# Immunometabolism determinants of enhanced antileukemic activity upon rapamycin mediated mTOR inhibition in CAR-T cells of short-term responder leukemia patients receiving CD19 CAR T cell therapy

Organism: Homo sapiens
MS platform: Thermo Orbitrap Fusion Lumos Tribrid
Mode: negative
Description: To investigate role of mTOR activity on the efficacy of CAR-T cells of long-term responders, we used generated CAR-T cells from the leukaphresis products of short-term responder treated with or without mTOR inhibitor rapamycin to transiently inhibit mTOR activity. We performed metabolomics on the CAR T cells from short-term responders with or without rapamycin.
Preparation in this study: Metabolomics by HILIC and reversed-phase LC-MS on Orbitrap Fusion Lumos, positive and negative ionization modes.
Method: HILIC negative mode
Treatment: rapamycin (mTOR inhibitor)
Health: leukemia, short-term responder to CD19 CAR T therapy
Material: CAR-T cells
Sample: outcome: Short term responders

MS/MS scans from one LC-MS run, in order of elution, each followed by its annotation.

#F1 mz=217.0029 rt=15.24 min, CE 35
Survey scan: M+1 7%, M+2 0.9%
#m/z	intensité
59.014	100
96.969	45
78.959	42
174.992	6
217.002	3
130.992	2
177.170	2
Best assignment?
No annotation.

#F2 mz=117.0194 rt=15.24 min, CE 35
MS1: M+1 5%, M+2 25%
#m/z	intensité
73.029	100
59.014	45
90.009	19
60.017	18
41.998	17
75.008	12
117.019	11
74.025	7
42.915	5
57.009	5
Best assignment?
The ion is C4H5O4-. Estimated probability 1.00.
Peaks:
- m/z 59.014 C2H3O2-
- m/z 73.029 C3H5O2-
- m/z 75.008 C2H3O3-
- m/z 117.019 precursor

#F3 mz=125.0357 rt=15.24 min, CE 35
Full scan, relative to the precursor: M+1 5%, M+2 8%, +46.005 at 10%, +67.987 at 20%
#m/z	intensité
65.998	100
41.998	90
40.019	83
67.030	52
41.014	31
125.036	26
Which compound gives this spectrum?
The ion is C5H5N2O2-. Estimated probability 1.00.
Peaks:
- m/z 40.019 C2H2N-
- m/z 41.998 CNO-
- m/z 65.998 C3NO-
- m/z 67.030 C3H3N2-
- m/z 125.036 precursor

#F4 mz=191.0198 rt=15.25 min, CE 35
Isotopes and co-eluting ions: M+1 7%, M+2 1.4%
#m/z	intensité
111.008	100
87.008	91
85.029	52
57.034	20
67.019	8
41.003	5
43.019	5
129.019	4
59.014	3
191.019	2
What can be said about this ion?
Neutral formula C6H8O7 ([M-H]-); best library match Citric acid, SMILES C(=O)(O)C(O)(CC(=O)O)CC(=O)O.
Peaks:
- m/z 41.003 C2HO-
- m/z 43.019 C2H3O-
- m/z 57.034 C3H5O-
- m/z 59.014 C2H3O2- acetate or sugar cross-ring ion
- m/z 67.019 C4H3O-
- m/z 85.029 C4H5O2-
- m/z 87.008 C3H3O3-
- m/z 111.008 C5H3O3-
- m/z 129.019 C5H5O4-
- m/z 191.019 precursor

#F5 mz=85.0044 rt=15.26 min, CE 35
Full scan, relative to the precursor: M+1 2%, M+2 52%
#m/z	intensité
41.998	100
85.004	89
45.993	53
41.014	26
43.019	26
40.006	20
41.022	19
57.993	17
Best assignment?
The ion is C2HN2O2-. Estimated probability 0.92.
Peaks:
- m/z 41.998 CNO-
- m/z 57.993 CNO2-
- m/z 85.004 precursor

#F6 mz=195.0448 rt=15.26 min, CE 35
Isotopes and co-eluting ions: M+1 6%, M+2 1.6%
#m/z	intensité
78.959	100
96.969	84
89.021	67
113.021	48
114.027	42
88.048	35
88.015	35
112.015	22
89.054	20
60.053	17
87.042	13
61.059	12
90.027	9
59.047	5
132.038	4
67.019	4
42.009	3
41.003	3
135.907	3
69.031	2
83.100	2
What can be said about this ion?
Unknown.

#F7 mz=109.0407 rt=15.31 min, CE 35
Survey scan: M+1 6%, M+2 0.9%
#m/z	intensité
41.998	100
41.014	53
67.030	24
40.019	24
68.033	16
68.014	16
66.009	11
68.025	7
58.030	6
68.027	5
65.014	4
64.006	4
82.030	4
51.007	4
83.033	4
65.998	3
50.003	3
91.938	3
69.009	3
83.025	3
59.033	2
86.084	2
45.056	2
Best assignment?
The ion is C5H5N2O-. Estimated probability 0.98.
Peaks:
- m/z 40.019 C2H2N-
- m/z 41.998 CNO-
- m/z 65.014 C3HN2-
- m/z 67.030 C3H3N2-
- m/z 68.014 C3H2NO-

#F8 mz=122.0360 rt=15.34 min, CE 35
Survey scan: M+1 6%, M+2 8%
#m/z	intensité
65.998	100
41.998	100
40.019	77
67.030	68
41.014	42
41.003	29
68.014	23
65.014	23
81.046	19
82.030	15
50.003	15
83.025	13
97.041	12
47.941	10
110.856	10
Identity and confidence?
C5H4N3O-; most likely C5H5N3O as [M-H]-. No structure assigned. Estimated probability 0.96.
Peaks:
- m/z 40.019 C2H2N-
- m/z 41.003 C2HO-
- m/z 41.998 CNO-
- m/z 50.003 C3N-
- m/z 65.014 C3HN2-
- m/z 65.998 C3NO-
- m/z 67.030 C3H3N2-
- m/z 68.014 C3H2NO-
- m/z 82.030 C4H4NO-
- m/z 83.025 C3H3N2O-

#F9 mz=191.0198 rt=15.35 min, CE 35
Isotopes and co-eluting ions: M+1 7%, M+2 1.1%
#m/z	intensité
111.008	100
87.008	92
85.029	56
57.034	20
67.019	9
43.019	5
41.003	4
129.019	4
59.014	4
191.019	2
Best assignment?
Putatively Citric acid (C6H8O7, [M-H]-): OC(=O)CC(O)(CC(=O)O)C(=O)O.
Peaks:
- m/z 41.003 C2HO-
- m/z 43.019 C2H3O-
- m/z 57.034 C3H5O-
- m/z 59.014 C2H3O2- acetate or sugar cross-ring ion
- m/z 67.019 C4H3O-
- m/z 85.029 C4H5O2-
- m/z 87.008 C3H3O3-
- m/z 111.008 C5H3O3-
- m/z 129.019 C5H5O4-
- m/z 191.019 precursor

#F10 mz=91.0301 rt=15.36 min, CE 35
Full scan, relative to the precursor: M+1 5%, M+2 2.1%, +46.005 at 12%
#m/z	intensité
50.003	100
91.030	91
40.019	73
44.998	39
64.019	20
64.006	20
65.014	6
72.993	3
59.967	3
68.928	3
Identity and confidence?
The ion is C5H3N2-. Estimated probability 1.00.
Peaks:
- m/z 50.003 C3N-
- m/z 64.006 C3N2-•
- m/z 64.019 C4H2N-
- m/z 65.014 C3HN2-
- m/z 91.030 precursor
